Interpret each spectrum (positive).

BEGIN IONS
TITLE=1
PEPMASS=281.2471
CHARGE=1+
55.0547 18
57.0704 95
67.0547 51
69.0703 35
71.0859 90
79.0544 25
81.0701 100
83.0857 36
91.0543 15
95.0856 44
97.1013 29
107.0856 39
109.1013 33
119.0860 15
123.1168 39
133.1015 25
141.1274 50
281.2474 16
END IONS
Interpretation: The ion is C18H33O2+. Class: Fatty Acyls. (p = 1.00). Observed at 429 s.
Annotated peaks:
- 281.2474 C18H33O2+ precursor
- 141.1274 C9H17O+
- 133.1015 C10H13+
- 123.1168 C9H15+
- 119.0860 C9H11+
- 109.1013 C8H13+
- 107.0856 C8H11+
- 97.1013 C7H13+
- 95.0856 C7H11+
- 91.0543 C7H7+
- 83.0857 C6H11+
- 81.0701 C6H9+
- 79.0544 C6H7+
- 71.0859 C5H11+
- 69.0703 C5H9+
- 67.0547 C5H7+
- 57.0704 C4H9+
- 55.0547 C4H7+

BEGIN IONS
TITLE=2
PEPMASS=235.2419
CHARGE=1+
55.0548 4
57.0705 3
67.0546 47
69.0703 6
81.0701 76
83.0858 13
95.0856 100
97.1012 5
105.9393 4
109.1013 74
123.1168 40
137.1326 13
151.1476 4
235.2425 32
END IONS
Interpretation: The ion is C17H31+. (p = 1.00). Observed at 431 s.
Possible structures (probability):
- heptadeca-8,10-dien-7-ol, CCCCCCC=CC=CC(O)CCCCCC as [M+H-H2O]+: 14%
- heptadeca-9,11-dien-8-ol, CCCCCC=CC=CC(O)CCCCCCC as [M+H-H2O]+: 14%
- heptadeca-7,9-dien-6-ol, CCCCCCCC=CC=CC(O)CCCCC as [M+H-H2O]+: 13%
- 3Z,6Z,9Z-Heptadecatriene, CCC=CCC=CCC=CCCCCCCC as [M+H]+: 8%
- other: 51%
Annotated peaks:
- 235.2425 C17H31+ precursor
- 151.1476 C11H19+ (loss of C6H12)
- 137.1326 C10H17+ (loss of C7H14)
- 123.1168 C9H15+
- 109.1013 C8H13+
- 97.1012 C7H13+
- 95.0856 C7H11+
- 83.0858 C6H11+
- 81.0701 C6H9+
- 69.0703 C5H9+
- 67.0546 C5H7+
- 55.0548 C4H7+

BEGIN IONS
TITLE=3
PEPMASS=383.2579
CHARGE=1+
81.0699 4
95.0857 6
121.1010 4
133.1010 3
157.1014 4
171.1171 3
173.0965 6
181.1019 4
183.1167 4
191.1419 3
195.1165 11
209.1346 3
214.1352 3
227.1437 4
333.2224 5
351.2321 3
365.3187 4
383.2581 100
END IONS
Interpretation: The ion is C25H35O3+. Class: Steroids and steroid derivatives. (p = 0.99). Observed at 434 s.
Annotated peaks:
- 383.2581 C25H35O3+ precursor
- 351.2321 C24H31O2+ (loss of CH4O)
- 333.2224 C24H29O+ (loss of CH6O2)
- 227.1437 C16H19O+
- 214.1352 C15H18O+•
- 195.1165 C15H15+
- 183.1167 C14H15+
- 181.1019 C14H13+
- 173.0965 C12H13O+
- 171.1171 C13H15+
- 157.1014 C12H13+
- 133.1010 C10H13+
- 121.1010 C9H13+
- 95.0857 C7H11+
- 81.0699 C6H9+

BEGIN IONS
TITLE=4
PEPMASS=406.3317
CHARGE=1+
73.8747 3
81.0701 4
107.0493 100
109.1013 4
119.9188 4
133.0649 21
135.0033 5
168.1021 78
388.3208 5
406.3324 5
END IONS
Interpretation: Ion C25H44NO3+, likely [M+H]+ of C25H43NO3; structure open. Class: Benzene and substituted derivatives. (p = 1.00). Observed at 438 s.
Possible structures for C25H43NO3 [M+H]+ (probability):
- CCCCCCCCCCCCCCCC(=O)NC(CO)Cc1ccc(O)cc1 (in silico): 17%
- other: 83%
Annotated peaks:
- 406.3324 C25H44NO3+ precursor
- 388.3208 C25H42NO2+ (loss of H2O)
- 168.1021 C9H14NO2+
- 133.0649 C9H9O+
- 107.0493 C7H7O+

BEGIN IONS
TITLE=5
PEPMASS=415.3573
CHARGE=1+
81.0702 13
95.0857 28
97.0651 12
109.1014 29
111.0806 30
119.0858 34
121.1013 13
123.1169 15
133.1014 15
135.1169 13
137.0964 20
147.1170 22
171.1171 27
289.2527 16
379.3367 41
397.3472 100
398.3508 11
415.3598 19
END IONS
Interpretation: Ion C28H47O2+, likely [M+H]+ of C28H46O2; structure open. Class: Steroids and steroid derivatives. (p = 0.88). Observed at 442 s.
Annotated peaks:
- 415.3598 C28H47O2+ precursor
- 397.3472 C28H45O+ (loss of H2O)
- 379.3367 C28H43+ (loss of 2 H2O)
- 289.2527 C20H33O+
- 171.1171 C13H15+
- 147.1170 C11H15+
- 137.0964 C9H13O+
- 135.1169 C10H15+
- 133.1014 C10H13+
- 123.1169 C9H15+
- 121.1013 C9H13+
- 119.0858 C9H11+
- 111.0806 C7H11O+
- 109.1014 C8H13+
- 97.0651 C6H9O+
- 95.0857 C7H11+
- 81.0702 C6H9+

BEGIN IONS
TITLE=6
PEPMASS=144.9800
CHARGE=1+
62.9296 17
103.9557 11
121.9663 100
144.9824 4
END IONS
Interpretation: No annotation. Observed at 444 s.

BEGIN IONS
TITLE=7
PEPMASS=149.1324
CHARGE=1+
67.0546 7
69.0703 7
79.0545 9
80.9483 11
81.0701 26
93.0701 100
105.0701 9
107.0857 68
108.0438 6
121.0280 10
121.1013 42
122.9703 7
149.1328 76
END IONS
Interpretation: The ion is C11H17+. (p = 1.00). Observed at 452 s.
Annotated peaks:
- 149.1328 C11H17+ precursor
- 121.1013 C9H13+ (loss of C2H4)
- 107.0857 C8H11+ (loss of C3H6)
- 105.0701 C8H9+ (loss of C3H8)
- 93.0701 C7H9+ (loss of C4H8)
- 81.0701 C6H9+ (loss of C5H8)
- 79.0545 C6H7+ (loss of C5H10)
- 69.0703 C5H9+ (loss of C6H8)
- 67.0546 C5H7+ (loss of C6H10)

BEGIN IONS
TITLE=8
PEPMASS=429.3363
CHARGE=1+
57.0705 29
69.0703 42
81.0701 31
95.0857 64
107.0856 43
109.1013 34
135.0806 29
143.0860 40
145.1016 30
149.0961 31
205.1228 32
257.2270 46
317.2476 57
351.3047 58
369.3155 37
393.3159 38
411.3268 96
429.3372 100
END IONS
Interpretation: The ion is C28H45O3+. (p = 1.00). Observed at 453 s.
Annotated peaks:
- 429.3372 C28H45O3+ precursor
- 411.3268 C28H43O2+ (loss of H2O)
- 393.3159 C28H41O+ (loss of 2 H2O)
- 369.3155 C26H41O+ (loss of C2H4O2)
- 351.3047 C26H39+ (loss of C2H6O3)
- 317.2476 C21H33O2+
- 257.2270 C19H29+
- 205.1228 C13H17O2+
- 149.0961 C10H13O+
- 145.1016 C11H13+
- 143.0860 C11H11+
- 135.0806 C9H11O+
- 109.1013 C8H13+
- 107.0856 C8H11+
- 95.0857 C7H11+
- 81.0701 C6H9+
- 69.0703 C5H9+
- 57.0705 C4H9+

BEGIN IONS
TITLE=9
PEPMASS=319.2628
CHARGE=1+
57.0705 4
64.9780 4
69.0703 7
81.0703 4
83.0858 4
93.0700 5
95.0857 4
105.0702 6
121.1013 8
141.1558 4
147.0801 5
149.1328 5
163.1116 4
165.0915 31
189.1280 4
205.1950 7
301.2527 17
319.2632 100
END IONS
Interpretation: The ion is C21H35O2+. (p = 0.98). Observed at 469 s.
Annotated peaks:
- 319.2632 C21H35O2+ precursor
- 301.2527 C21H33O+ (loss of H2O)
- 205.1950 C15H25+
- 189.1280 C13H17O+
- 165.0915 C10H13O2+
- 163.1116 C11H15O+
- 149.1328 C11H17+
- 147.0801 C10H11O+
- 121.1013 C9H13+
- 105.0702 C8H9+
- 95.0857 C7H11+
- 93.0700 C7H9+
- 83.0858 C6H11+
- 81.0703 C6H9+
- 69.0703 C5H9+
- 57.0705 C4H9+

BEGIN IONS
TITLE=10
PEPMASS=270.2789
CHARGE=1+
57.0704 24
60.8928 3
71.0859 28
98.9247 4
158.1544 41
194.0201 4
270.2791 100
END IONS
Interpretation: Ion C17H36NO+, likely [M+H]+ of C17H35NO; structure open. (p = 0.97). Observed at 471 s.
Possible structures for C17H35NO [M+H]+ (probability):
- N,N-bis(2-ethylhexyl)formamide, CCCCC(CC)CN(C=O)CC(CC)CCCC: 28%
- N,N-dioctylformamide, CCCCCCCCN(C=O)CCCCCCCC: 6%
- N-octylnonanamide, CCCCCCCCNC(=O)CCCCCCCC: 4%
- other: 62%
Annotated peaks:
- 270.2791 C17H36NO+ precursor
- 158.1544 C9H20NO+
- 71.0859 C5H11+
- 57.0704 C4H9+

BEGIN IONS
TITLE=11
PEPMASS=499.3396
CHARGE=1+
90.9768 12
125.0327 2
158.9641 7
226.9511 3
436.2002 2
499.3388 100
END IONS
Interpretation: No confident match or formula. Observed at 473 s.

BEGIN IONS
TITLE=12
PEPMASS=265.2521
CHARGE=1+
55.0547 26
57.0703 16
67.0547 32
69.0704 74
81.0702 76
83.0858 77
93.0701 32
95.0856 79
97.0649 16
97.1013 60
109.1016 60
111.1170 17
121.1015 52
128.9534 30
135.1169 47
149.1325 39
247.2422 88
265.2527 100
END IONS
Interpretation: FA 18:1, C18H34O2, [M+H-H2O]+ (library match). Double-bond position and branching are not determined. (fatty acid). Observed at 476 s.
Annotated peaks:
- 265.2527 C18H33O+ precursor
- 247.2422 C18H31+ (loss of H2O)
- 149.1325 C11H17+
- 135.1169 C10H15+
- 121.1015 C9H13+
- 111.1170 C8H15+
- 109.1016 C8H13+
- 97.1013 C7H13+
- 97.0649 C6H9O+
- 95.0856 C7H11+
- 93.0701 C7H9+
- 83.0858 C6H11+
- 81.0702 C6H9+
- 69.0704 C5H9+
- 67.0547 C5H7+
- 57.0703 C4H9+
- 55.0547 C4H7+

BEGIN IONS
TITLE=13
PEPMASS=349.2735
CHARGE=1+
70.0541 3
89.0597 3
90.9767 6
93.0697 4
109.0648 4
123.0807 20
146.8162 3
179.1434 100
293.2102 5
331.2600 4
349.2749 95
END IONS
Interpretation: The ion is C22H37O3+. (p = 1.00). Observed at 477 s.
Annotated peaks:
- 349.2749 C22H37O3+ precursor
- 293.2102 C18H29O3+ (loss of C4H8)
- 179.1434 C12H19O+
- 123.0807 C8H11O+
- 109.0648 C7H9O+
- 93.0697 C7H9+

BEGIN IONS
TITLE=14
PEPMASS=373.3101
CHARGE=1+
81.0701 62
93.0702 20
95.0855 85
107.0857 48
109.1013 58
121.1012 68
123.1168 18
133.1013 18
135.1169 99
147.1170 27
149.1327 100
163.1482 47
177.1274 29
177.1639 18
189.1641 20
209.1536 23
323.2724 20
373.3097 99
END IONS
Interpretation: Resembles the [M+H-H2O]+ spectrum of Lithocholic acid (CC(CCC(=O)O)C1CCC2C3CCC4CC(O)CCC4(C)C3CCC12C, m/z 359.2945); the precursor differs by +CH2. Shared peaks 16, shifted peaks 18. Ion formula C25H41O2+. Suggests one more CH2 (methylated form or homolog). The scaffold is a hypothesis. Observed at 478 s.
Annotated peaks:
- 373.3097 C25H41O2+ precursor
- 323.2724 C24H35+ (loss of CH6O2)
- 209.1536 C13H21O2+
- 189.1641 C14H21+
- 177.1639 C13H21+
- 177.1274 C12H17O+
- 163.1482 C12H19+
- 149.1327 C11H17+
- 147.1170 C11H15+
- 135.1169 C10H15+
- 133.1013 C10H13+
- 123.1168 C9H15+
- 121.1012 C9H13+
- 109.1013 C8H13+
- 107.0857 C8H11+
- 95.0855 C7H11+
- 93.0702 C7H9+
- 81.0701 C6H9+

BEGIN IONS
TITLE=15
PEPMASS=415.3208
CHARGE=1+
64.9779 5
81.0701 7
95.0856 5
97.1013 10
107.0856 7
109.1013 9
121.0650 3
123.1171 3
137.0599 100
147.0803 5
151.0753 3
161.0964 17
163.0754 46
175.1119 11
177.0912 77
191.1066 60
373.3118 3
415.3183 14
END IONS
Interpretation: The ion is C27H43O3+. Class: Prenol lipids. (p = 0.99). Observed at 478 s.
Annotated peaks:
- 415.3183 C27H43O3+ precursor
- 191.1066 C12H15O2+
- 177.0912 C11H13O2+
- 175.1119 C12H15O+
- 163.0754 C10H11O2+
- 161.0964 C11H13O+
- 147.0803 C10H11O+
- 137.0599 C8H9O2+
- 109.1013 C8H13+
- 107.0856 C8H11+
- 97.1013 C7H13+
- 95.0856 C7H11+
- 81.0701 C6H9+

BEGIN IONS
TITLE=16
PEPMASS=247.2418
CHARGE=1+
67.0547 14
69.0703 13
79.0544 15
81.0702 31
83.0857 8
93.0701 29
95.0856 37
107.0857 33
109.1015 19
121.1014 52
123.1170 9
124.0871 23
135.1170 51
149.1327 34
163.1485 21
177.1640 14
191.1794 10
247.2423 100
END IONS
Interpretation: The ion is C18H31+. (p = 1.00). Observed at 479 s.
Annotated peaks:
- 247.2423 C18H31+ precursor
- 191.1794 C14H23+ (loss of C4H8)
- 177.1640 C13H21+ (loss of C5H10)
- 163.1485 C12H19+ (loss of C6H12)
- 149.1327 C11H17+ (loss of C7H14)
- 135.1170 C10H15+
- 123.1170 C9H15+
- 121.1014 C9H13+
- 109.1015 C8H13+
- 107.0857 C8H11+
- 95.0856 C7H11+
- 93.0701 C7H9+
- 83.0857 C6H11+
- 81.0702 C6H9+
- 79.0544 C6H7+
- 69.0703 C5H9+
- 67.0547 C5H7+

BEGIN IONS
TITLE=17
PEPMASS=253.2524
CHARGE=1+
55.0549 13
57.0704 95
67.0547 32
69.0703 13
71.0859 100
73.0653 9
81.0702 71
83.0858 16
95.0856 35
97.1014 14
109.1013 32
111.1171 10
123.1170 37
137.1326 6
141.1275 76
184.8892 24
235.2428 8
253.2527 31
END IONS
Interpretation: The ion is C17H33O+. Class: Fatty Acyls. (p = 1.00). Observed at 489 s.
Annotated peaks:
- 253.2527 C17H33O+ precursor
- 235.2428 C17H31+ (loss of H2O)
- 141.1275 C9H17O+
- 137.1326 C10H17+
- 123.1170 C9H15+
- 111.1171 C8H15+
- 109.1013 C8H13+
- 97.1014 C7H13+
- 95.0856 C7H11+
- 83.0858 C6H11+
- 81.0702 C6H9+
- 73.0653 C4H9O+
- 71.0859 C5H11+
- 69.0703 C5H9+
- 67.0547 C5H7+
- 57.0704 C4H9+
- 55.0549 C4H7+

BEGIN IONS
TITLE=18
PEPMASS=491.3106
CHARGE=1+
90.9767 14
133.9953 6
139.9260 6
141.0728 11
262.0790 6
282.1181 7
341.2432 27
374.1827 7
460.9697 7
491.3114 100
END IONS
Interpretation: Not annotated. Observed at 495 s.

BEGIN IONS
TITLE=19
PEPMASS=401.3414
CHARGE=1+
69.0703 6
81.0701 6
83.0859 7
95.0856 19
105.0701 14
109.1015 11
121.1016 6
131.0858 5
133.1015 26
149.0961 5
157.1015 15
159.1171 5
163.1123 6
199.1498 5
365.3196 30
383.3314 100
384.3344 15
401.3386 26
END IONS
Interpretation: The ion is C27H45O2+. Class: Steroids and steroid derivatives. (p = 1.00). Observed at 503 s.
Annotated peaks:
- 401.3386 C27H45O2+ precursor
- 383.3314 C27H43O+ (loss of H2O)
- 365.3196 C27H41+ (loss of 2 H2O)
- 163.1123 C11H15O+
- 159.1171 C12H15+
- 157.1015 C12H13+
- 149.0961 C10H13O+
- 133.1015 C10H13+
- 131.0858 C10H11+
- 121.1016 C9H13+
- 109.1015 C8H13+
- 105.0701 C8H9+
- 95.0856 C7H11+
- 83.0859 C6H11+
- 81.0701 C6H9+
- 69.0703 C5H9+

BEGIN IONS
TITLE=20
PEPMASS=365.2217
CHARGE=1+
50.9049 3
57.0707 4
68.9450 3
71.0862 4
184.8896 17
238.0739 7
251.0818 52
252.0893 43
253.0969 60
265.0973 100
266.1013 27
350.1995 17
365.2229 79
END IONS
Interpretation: Ion C23H29N2O2+, likely [M+H]+ of C23H28N2O2; structure open. Class: Anthracenes. (p = 0.99). Observed at 506 s.
Possible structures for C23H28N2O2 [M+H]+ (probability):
- 1-(methylamino)-4-(octylamino)anthracene-9,10-dione, CCCCCCCCNc1ccc(NC)c2c1C(=O)c1ccccc1C2=O: 47%
- 1-(2-ethylhexylamino)-4-(methylamino)anthracene-9,10-dione, CCCCC(CC)CNc1ccc(NC)c2c1C(=O)c1ccccc1C2=O: 18%
- other: 35%
Annotated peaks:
- 365.2229 C23H29N2O2+ precursor
- 350.1995 C22H26N2O2+•
- 265.0973 C16H13N2O2+
- 253.0969 C15H13N2O2+
- 252.0893 C15H12N2O2+•
- 251.0818 C15H11N2O2+

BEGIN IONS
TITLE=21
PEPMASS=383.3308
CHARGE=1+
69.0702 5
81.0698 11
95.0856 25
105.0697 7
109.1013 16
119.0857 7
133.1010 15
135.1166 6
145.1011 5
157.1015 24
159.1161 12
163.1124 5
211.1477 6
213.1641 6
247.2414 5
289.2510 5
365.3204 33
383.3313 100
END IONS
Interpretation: The ion is C27H43O+. Class: Steroids and steroid derivatives. (p = 1.00) Co-elutes with scan 19, which gives this ion as a fragment: possibly formed in the source. Observed at 506 s.
Annotated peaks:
- 383.3313 C27H43O+ precursor
- 365.3204 C27H41+ (loss of H2O)
- 247.2414 C18H31+
- 213.1641 C16H21+
- 211.1477 C16H19+
- 163.1124 C11H15O+
- 159.1161 C12H15+
- 157.1015 C12H13+
- 145.1011 C11H13+
- 135.1166 C10H15+
- 133.1010 C10H13+
- 119.0857 C9H11+
- 109.1013 C8H13+
- 105.0697 C8H9+
- 95.0856 C7H11+
- 81.0698 C6H9+
- 69.0702 C5H9+

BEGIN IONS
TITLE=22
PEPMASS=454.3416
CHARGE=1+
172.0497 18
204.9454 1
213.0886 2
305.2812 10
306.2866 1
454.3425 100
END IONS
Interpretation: No annotation. Observed at 508 s.

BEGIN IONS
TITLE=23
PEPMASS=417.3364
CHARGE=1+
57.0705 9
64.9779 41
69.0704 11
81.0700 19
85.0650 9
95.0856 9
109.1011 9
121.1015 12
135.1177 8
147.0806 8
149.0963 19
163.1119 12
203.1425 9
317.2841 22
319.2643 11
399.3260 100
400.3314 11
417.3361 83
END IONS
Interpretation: The ion is C27H45O3+. (p = 1.00). Observed at 514 s.
Annotated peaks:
- 417.3361 C27H45O3+ precursor
- 399.3260 C27H43O2+ (loss of H2O)
- 319.2643 C21H35O2+ (loss of C6H10O)
- 317.2841 C22H37O+
- 203.1425 C14H19O+
- 163.1119 C11H15O+
- 149.0963 C10H13O+
- 147.0806 C10H11O+
- 135.1177 C10H15+
- 121.1015 C9H13+
- 109.1011 C8H13+
- 95.0856 C7H11+
- 85.0650 C5H9O+
- 81.0700 C6H9+
- 69.0704 C5H9+
- 57.0705 C4H9+

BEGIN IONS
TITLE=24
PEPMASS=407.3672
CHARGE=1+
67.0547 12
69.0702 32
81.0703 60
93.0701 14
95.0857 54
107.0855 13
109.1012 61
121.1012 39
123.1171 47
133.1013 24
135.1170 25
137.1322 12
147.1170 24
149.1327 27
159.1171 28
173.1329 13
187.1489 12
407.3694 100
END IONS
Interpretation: The ion is C30H47+. (p = 0.97). Observed at 514 s.
Annotated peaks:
- 407.3694 C30H47+ precursor
- 187.1489 C14H19+
- 173.1329 C13H17+
- 159.1171 C12H15+
- 149.1327 C11H17+
- 147.1170 C11H15+
- 137.1322 C10H17+
- 135.1170 C10H15+
- 133.1013 C10H13+
- 123.1171 C9H15+
- 121.1012 C9H13+
- 109.1012 C8H13+
- 107.0855 C8H11+
- 95.0857 C7H11+
- 93.0701 C7H9+
- 81.0703 C6H9+
- 69.0702 C5H9+
- 67.0547 C5H7+

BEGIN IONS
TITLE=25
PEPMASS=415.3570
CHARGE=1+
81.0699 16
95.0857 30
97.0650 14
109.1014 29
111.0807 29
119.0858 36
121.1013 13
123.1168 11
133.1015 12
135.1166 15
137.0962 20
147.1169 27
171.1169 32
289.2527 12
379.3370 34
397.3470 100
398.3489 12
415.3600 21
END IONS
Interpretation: Ion C28H47O2+, likely [M+H]+ of C28H46O2; structure open. Class: Steroids and steroid derivatives. (p = 0.87). Observed at 526 s.
Annotated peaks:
- 415.3600 C28H47O2+ precursor
- 397.3470 C28H45O+ (loss of H2O)
- 379.3370 C28H43+ (loss of 2 H2O)
- 289.2527 C20H33O+
- 171.1169 C13H15+
- 147.1169 C11H15+
- 137.0962 C9H13O+
- 135.1166 C10H15+
- 133.1015 C10H13+
- 123.1168 C9H15+
- 121.1013 C9H13+
- 119.0858 C9H11+
- 111.0807 C7H11O+
- 109.1014 C8H13+
- 97.0650 C6H9O+
- 95.0857 C7H11+
- 81.0699 C6H9+

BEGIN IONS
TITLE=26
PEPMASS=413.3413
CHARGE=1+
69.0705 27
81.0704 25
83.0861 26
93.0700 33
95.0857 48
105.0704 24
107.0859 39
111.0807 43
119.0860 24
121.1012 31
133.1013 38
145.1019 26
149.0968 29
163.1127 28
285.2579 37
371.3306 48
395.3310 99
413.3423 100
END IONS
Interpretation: The ion is C28H45O2+. Class: Steroids and steroid derivatives. (p = 1.00). Observed at 534 s.
Annotated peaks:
- 413.3423 C28H45O2+ precursor
- 395.3310 C28H43O+ (loss of H2O)
- 371.3306 C26H43O+ (loss of C2H2O)
- 285.2579 C21H33+
- 163.1127 C11H15O+
- 149.0968 C10H13O+
- 145.1019 C11H13+
- 133.1013 C10H13+
- 121.1012 C9H13+
- 119.0860 C9H11+
- 111.0807 C7H11O+
- 107.0859 C8H11+
- 105.0704 C8H9+
- 95.0857 C7H11+
- 93.0700 C7H9+
- 83.0861 C6H11+
- 81.0704 C6H9+
- 69.0705 C5H9+

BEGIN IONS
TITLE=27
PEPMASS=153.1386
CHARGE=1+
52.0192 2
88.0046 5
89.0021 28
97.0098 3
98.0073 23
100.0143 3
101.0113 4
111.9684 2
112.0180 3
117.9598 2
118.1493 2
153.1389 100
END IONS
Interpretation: Unknown. Observed at 546 s.

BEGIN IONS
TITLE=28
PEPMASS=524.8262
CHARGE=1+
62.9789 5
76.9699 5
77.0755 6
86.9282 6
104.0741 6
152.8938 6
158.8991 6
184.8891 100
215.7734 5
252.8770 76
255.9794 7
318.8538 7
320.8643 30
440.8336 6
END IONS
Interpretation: Unassigned. Observed at 548 s.

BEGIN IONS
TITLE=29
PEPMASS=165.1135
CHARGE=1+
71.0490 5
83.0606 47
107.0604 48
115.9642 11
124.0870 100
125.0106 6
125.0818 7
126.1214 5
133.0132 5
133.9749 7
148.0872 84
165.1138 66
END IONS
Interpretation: The ion is C8H13N4+. (p = 1.00). Observed at 553 s.
Annotated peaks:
- 165.1138 C8H13N4+ precursor
- 148.0872 C8H10N3+ (loss of NH3)
- 125.0818 C5H9N4+ (loss of C3H4)
- 124.0870 C6H10N3+ (loss of C2H3N)
- 107.0604 C6H7N2+ (loss of C2H6N2)
- 83.0606 C4H7N2+ (loss of C4H6N2)

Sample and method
Organism or sample type: Rattus norvegicus
Mass spectrometer: Q Exactive
Preparation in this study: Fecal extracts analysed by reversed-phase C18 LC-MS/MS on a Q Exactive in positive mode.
Sample: material: feces; treatment: control diet; setting: chronic disruption of rhythms
Project: ONR Primary - Rat - fecal
MassIVE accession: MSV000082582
